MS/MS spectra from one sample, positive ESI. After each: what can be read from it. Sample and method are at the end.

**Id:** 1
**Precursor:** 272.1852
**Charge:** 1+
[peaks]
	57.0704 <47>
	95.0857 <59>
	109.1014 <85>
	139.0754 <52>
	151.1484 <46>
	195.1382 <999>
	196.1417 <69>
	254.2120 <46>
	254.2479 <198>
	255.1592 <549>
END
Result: Ion C14H26NO4+, likely [M+NH4]+ of C14H22O4; structure open. It comes off at 2.3 min.
Assigned peaks: 57.0704 C4H9+; 95.0857 C7H11+ loss of C7H15NO4; 109.1014 C8H13+ loss of C6H13NO4; 139.0754 C8H11O2+ loss of C6H15NO2; 151.1484 C11H19+ loss of C3H7NO4; 195.1382 C12H19O2+ loss of C2H7NO2; 255.1592 C14H23O4+ loss of NH3
Candidates for C14H22O4 [M+NH4]+, with the chance of each: CCC1(C(C)C)OC(=O)C(=C(C)OC(C)=O)C1C (0.16); CC(C)(C)CC(C)(C)C1=CC(=O)OC1CC(=O)O (0.06); CCC1(CC)OC(=O)C(=C(C)OC(C)=O)C1(C)C (0.05); other (0.73)

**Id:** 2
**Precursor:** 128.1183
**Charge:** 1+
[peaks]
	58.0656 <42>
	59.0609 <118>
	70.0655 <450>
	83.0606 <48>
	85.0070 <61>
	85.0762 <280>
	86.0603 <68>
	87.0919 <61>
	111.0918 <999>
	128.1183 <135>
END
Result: Ion formula C6H14N3+; adduct and structure open. It comes off at 2.5 min.
Assigned peaks: 58.0656 C3H8N+ loss of C3H6N2; 59.0609 C2H7N2+ loss of C4H7N; 70.0655 C4H8N+ loss of C2H6N2; 83.0606 C4H7N2+ loss of C2H7N; 85.0762 C4H9N2+ loss of C2H5N; 87.0919 C4H11N2+ loss of C2H3N; 111.0918 C6H11N2+ loss of NH3; 128.1183 C6H14N3+ precursor

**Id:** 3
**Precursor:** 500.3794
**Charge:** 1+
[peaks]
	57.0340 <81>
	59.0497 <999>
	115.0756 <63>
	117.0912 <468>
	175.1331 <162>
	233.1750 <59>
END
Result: PPG (8), CC(O)COC(C)COC(C)COC(C)COC(C)COC(C)COC(C)COC(C)CO or a close isomer (C24H50O9, [M+NH4]+). Class: Organooxygen compounds. It comes off at 2.3 min.
Assigned peaks: 57.0340 C3H5O+; 59.0497 C3H7O+; 115.0756 C6H11O2+; 117.0912 C6H13O2+; 175.1331 C9H19O3+; 233.1750 C12H25O4+
Candidates for C24H50O9 [M+NH4]+, with the chance of each: PPG (8), CC(O)COC(C)COC(C)COC(C)COC(C)COC(C)COC(C)COC(C)CO (0.36); CC(O)COC(C)COC(C)COC(C)COCC(C)OCC(C)OCC(C)OCC(C)O (0.06); other (0.58)

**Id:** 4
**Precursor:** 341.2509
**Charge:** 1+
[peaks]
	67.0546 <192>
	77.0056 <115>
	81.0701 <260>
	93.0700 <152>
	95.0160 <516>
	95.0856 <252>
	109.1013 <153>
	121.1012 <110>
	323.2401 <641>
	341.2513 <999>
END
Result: Precursor ion composition C20H37O2S+; no structure assigned. It comes off at 2.4 min.
Assigned peaks: 67.0546 C5H7+; 77.0056 C2H5OS+; 81.0701 C6H9+; 93.0700 C7H9+; 95.0160 C2H7O2S+; 95.0856 C7H11+; 109.1013 C8H13+; 121.1012 C9H13+; 323.2401 C20H35OS+ loss of H2O; 341.2513 C20H37O2S+ precursor

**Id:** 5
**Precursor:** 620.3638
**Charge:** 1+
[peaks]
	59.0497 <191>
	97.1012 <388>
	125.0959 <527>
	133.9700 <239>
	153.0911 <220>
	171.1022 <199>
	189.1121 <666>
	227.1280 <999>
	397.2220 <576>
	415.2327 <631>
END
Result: Ion formula probably C30H54NO12+. It comes off at 2.4 min.
Assigned peaks: 59.0497 C3H7O+; 97.1012 C7H13+; 125.0959 C8H13O+; 153.0911 C9H13O2+; 171.1022 C9H15O3+; 189.1121 C9H17O4+; 227.1280 C12H19O4+; 397.2220 C21H33O7+; 415.2327 C21H35O8+

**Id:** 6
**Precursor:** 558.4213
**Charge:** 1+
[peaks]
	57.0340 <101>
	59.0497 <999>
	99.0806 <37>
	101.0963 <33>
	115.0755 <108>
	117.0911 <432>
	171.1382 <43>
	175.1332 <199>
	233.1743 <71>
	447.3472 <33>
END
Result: PPG (9), CC(O)COC(C)COC(C)COC(C)COC(C)COC(C)COC(C)COC(C)COC(C)CO or a close isomer (C27H56O10, [M+NH4]+). Class: Organooxygen compounds. It comes off at 2.3 min.
Assigned peaks: 57.0340 C3H5O+; 59.0497 C3H7O+; 115.0755 C6H11O2+; 117.0911 C6H13O2+; 171.1382 C10H19O2+; 175.1332 C9H19O3+; 233.1743 C12H25O4+
Candidates for C27H56O10 [M+NH4]+, with the chance of each: PPG (9), CC(O)COC(C)COC(C)COC(C)COC(C)COC(C)COC(C)COC(C)COC(C)CO (0.48); other (0.52)

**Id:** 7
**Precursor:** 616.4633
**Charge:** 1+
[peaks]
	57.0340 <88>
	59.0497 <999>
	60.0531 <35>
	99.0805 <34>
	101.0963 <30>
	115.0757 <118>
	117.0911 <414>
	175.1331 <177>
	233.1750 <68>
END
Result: PPG (10), CC(O)COC(C)COC(C)COC(C)COC(C)COC(C)COC(C)COC(C)COC(C)COC(C)CO or a close isomer (C30H62O11, [M+NH4]+). Class: Organooxygen compounds. It comes off at 2.4 min.
Assigned peaks: 57.0340 C3H5O+; 59.0497 C3H7O+; 115.0757 C6H11O2+; 117.0911 C6H13O2+; 175.1331 C9H19O3+; 233.1750 C12H25O4+
Candidates for C30H62O11 [M+NH4]+, with the chance of each: PPG (10), CC(O)COC(C)COC(C)COC(C)COC(C)COC(C)COC(C)COC(C)COC(C)COC(C)CO (0.41); CC(O)COC(C)COC(C)COC(C)COC(C)COCC(C)OCC(C)OCC(C)OCC(C)OCC(C)O (0.06); other (0.53)

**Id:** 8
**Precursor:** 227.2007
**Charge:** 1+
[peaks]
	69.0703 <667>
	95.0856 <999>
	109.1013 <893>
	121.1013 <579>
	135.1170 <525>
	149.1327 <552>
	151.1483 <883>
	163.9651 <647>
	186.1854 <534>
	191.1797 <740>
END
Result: Ion C14H27O2+, likely [M+H]+ of C14H26O2; structure open. It comes off at 2.4 min.
Assigned peaks: 69.0703 C5H9+ loss of C9H18O2; 95.0856 C7H11+ loss of C7H16O2; 109.1013 C8H13+ loss of C6H14O2; 121.1013 C9H13+ loss of C5H14O2; 149.1327 C11H17+ loss of C3H10O2; 151.1483 C11H19+ loss of C3H8O2; 191.1797 C14H23+ loss of 2 H2O

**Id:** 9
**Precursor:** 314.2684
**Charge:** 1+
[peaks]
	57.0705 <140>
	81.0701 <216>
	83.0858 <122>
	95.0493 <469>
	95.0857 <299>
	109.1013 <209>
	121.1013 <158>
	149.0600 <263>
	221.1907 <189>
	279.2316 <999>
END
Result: Ion formula C18H36NO3+; adduct and structure open. It comes off at 2.4 min.
Assigned peaks: 57.0705 C4H9+; 81.0701 C6H9+; 83.0858 C6H11+; 95.0493 C6H7O+; 95.0857 C7H11+; 109.1013 C8H13+; 121.1013 C9H13+ loss of C9H23NO3; 221.1907 C15H25O+ loss of C3H11NO2; 279.2316 C18H31O2+ loss of H2O + NH3

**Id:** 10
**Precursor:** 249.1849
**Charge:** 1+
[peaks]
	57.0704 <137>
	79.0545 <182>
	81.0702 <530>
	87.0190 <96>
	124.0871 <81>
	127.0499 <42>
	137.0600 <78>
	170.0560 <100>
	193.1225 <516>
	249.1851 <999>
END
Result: Ion C16H25O2+, likely [M+H]+ of C16H24O2; structure open. It comes off at 2.5 min.
Assigned peaks: 57.0704 C4H9+ loss of C12H16O2; 79.0545 C6H7+ loss of C10H18O2; 81.0702 C6H9+ loss of C10H16O2; 137.0600 C8H9O2+ loss of C8H16; 193.1225 C12H17O2+ loss of C4H8; 249.1851 C16H25O2+ precursor
Candidates for C16H24O2 [M+H]+, with the chance of each: 3',5'-Bis(tert-butyl)-4'-hydroxyacetophenone, CC(=O)c1cc(C(C)(C)C)c(O)c(C(C)(C)C)c1 (0.36); other (0.64)

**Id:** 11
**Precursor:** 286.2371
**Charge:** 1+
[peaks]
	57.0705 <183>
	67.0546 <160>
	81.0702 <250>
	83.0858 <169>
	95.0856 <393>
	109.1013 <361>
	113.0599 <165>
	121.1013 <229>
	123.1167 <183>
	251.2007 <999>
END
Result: Ion formula C16H32NO3+; adduct and structure open. It comes off at 2.4 min.
Assigned peaks: 57.0705 C4H9+; 67.0546 C5H7+; 81.0702 C6H9+; 83.0858 C6H11+; 95.0856 C7H11+ loss of C9H21NO3; 109.1013 C8H13+ loss of C8H19NO3; 113.0599 C6H9O2+ loss of C10H23NO; 121.1013 C9H13+ loss of C7H19NO3; 123.1167 C9H15+ loss of C7H17NO3; 251.2007 C16H27O2+ loss of H2O + NH3

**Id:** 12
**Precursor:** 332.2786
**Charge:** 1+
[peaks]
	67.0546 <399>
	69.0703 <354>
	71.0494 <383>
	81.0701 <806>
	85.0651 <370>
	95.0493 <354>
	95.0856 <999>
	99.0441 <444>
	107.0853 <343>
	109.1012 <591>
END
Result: Ion C18H38NO4+, likely [M+NH4]+ of C18H34O4; structure open. It comes off at 2.2 min.
Assigned peaks: 67.0546 C5H7+; 69.0703 C5H9+; 71.0494 C4H7O+; 81.0701 C6H9+; 85.0651 C5H9O+; 95.0493 C6H7O+; 95.0856 C7H11+; 99.0441 C5H7O2+; 107.0853 C8H11+; 109.1012 C8H13+

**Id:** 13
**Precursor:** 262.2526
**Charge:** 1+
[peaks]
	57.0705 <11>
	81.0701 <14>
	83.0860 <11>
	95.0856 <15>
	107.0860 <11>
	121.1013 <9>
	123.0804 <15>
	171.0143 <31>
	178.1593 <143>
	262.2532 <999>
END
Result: Ion formula C18H32N+; adduct and structure open. It comes off at 2.3 min.
Assigned peaks: 57.0705 C4H9+; 81.0701 C6H9+ loss of C12H23N; 83.0860 C6H11+ loss of C12H21N; 95.0856 C7H11+ loss of C11H21N; 107.0860 C8H11+ loss of C10H21N; 121.1013 C9H13+ loss of C9H19N; 178.1593 C12H20N+ loss of C6H12; 262.2532 C18H32N+ precursor

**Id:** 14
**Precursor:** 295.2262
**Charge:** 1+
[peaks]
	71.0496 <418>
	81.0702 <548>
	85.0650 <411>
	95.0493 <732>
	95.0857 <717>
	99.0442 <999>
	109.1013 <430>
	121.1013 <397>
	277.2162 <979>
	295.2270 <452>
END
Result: Ion formula C18H31O3+; adduct and structure open. It comes off at 2.3 min.
Assigned peaks: 71.0496 C4H7O+; 81.0702 C6H9+; 85.0650 C5H9O+; 95.0493 C6H7O+; 95.0857 C7H11+; 99.0442 C5H7O2+ loss of C13H24O; 109.1013 C8H13+ loss of C10H18O3; 121.1013 C9H13+ loss of C9H18O3; 277.2162 C18H29O2+ loss of H2O; 295.2270 C18H31O3+ precursor

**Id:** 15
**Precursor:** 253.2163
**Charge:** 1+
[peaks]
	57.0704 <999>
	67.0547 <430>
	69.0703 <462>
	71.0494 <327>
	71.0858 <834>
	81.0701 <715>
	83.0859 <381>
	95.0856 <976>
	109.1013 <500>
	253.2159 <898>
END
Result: Ion formula C16H29O2+; adduct and structure open. Class: Fatty Acyls. It comes off at 2.5 min.
Assigned peaks: 57.0704 C4H9+ loss of C12H20O2; 67.0547 C5H7+ loss of C11H22O2; 69.0703 C5H9+ loss of C11H20O2; 71.0494 C4H7O+ loss of C12H22O; 71.0858 C5H11+ loss of C11H18O2; 81.0701 C6H9+ loss of C10H20O2; 83.0859 C6H11+ loss of C10H18O2; 95.0856 C7H11+ loss of C9H18O2; 109.1013 C8H13+ loss of C8H16O2; 253.2159 C16H29O2+ precursor

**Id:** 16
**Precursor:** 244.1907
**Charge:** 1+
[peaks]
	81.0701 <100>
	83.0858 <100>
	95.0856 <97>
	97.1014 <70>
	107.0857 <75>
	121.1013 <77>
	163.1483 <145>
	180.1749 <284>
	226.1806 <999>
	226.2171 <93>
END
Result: Ion C13H26NO3+, likely [M+H]+ of C13H25NO3; structure open. Class: Fatty Acyls. It comes off at 2.2 min.
Assigned peaks: 81.0701 C6H9+ loss of C7H17NO3; 83.0858 C6H11+ loss of C7H15NO3; 95.0856 C7H11+ loss of C6H15NO3; 97.1014 C7H13+ loss of C6H13NO3; 107.0857 C8H11+ loss of C5H15NO3; 121.1013 C9H13+ loss of C4H13NO3; 163.1483 C12H19+ loss of CH7NO3; 180.1749 C12H22N+ loss of CH2O2 + H2O; 226.1806 C13H24NO2+ loss of H2O
Candidates for C13H25NO3 [M+H]+, with the chance of each: 13-amino-13-oxotridecanoic acid, NC(=O)CCCCCCCCCCCC(=O)O (in silico) (0.21); other (0.79)

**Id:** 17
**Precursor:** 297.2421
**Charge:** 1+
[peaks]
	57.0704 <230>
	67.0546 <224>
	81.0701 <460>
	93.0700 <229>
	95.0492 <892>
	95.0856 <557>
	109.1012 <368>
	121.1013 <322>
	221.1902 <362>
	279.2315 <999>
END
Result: Ion formula C18H33O3+; adduct and structure open. It comes off at 2.3 min.
Assigned peaks: 57.0704 C4H9+; 67.0546 C5H7+; 81.0701 C6H9+; 93.0700 C7H9+; 95.0492 C6H7O+; 95.0856 C7H11+; 109.1012 C8H13+ loss of C10H20O3; 121.1013 C9H13+ loss of C9H20O3; 221.1902 C15H25O+ loss of C3H8O2; 279.2315 C18H31O2+ loss of H2O

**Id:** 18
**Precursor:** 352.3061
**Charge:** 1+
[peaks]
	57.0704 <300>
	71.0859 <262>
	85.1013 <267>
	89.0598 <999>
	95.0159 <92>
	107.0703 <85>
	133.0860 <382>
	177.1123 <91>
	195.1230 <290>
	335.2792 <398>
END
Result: Ion C18H42NO5+, likely [M+NH4]+ of C18H38O5; structure open. Class: Organooxygen compounds. It comes off at 2.5 min.
Assigned peaks: 57.0704 C4H9+; 71.0859 C5H11+; 85.1013 C6H13+; 107.0703 C4H11O3+; 195.1230 C8H19O5+ loss of C10H23N; 335.2792 C18H39O5+ loss of NH3
Candidates for C18H38O5 [M+NH4]+, with the chance of each: 2-[2-[2-(2-decoxyethoxy)ethoxy]ethoxy]ethanol, CCCCCCCCCCOCCOCCOCCOCCO (0.37); 2-[2-[2-[2-(8-methylnonoxy)ethoxy]ethoxy]ethoxy]ethanol, CC(C)CCCCCCCOCCOCCOCCOCCO (0.05); other (0.58)

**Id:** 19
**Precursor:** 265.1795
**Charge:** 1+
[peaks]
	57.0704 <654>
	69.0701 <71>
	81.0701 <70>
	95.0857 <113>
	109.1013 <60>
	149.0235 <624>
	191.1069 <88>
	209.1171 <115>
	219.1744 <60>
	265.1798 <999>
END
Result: Ion C16H25O3+, likely [M+H]+ of C16H24O3; structure open. It comes off at 2.4 min.
Assigned peaks: 57.0704 C4H9+; 69.0701 C5H9+ loss of C11H16O3; 81.0701 C6H9+ loss of C10H16O3; 95.0857 C7H11+ loss of C9H14O3; 109.1013 C8H13+ loss of C8H12O3; 191.1069 C12H15O2+ loss of C4H10O; 209.1171 C12H17O3+ loss of C4H8; 219.1744 C15H23O+ loss of CH2O2; 265.1798 C16H25O3+ precursor
Candidates for C16H24O3 [M+H]+, with the chance of each: 2-(3,5-ditert-butyl-4-hydroxyphenyl)acetic acid, CC(C)(C)c1cc(CC(=O)O)cc(C(C)(C)C)c1O (0.07); 1-(3,5-ditert-butyl-4-hydroxyphenyl)-2-hydroxyethanone, CC(C)(C)c1cc(C(=O)CO)cc(C(C)(C)C)c1O (in silico) (0.05); other (0.88)

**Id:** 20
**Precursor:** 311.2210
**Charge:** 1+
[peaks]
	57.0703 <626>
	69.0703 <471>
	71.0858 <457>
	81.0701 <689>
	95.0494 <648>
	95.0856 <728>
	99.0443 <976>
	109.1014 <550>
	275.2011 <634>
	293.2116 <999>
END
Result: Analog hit: 8-hydroxy-8-(3-octyloxiran-2-yl)octanoic acid | CCCCCCCCC1OC1C(O)CCCCCCC(=O)O | [M+H-2H2O]+ | delta +31.9898 | +O2. That gives C18H31O4+. The scaffold is a hypothesis. It comes off at 2.5 min.
Assigned peaks: 57.0703 C4H9+; 69.0703 C5H9+; 71.0858 C5H11+; 81.0701 C6H9+; 95.0856 C7H11+; 99.0443 C5H7O2+; 109.1014 C8H13+; 275.2011 C18H27O2+ loss of 2 H2O; 293.2116 C18H29O3+ loss of H2O

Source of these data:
Sample origin: Rattus norvegicus
Mass spectrometer: maXis
Sample: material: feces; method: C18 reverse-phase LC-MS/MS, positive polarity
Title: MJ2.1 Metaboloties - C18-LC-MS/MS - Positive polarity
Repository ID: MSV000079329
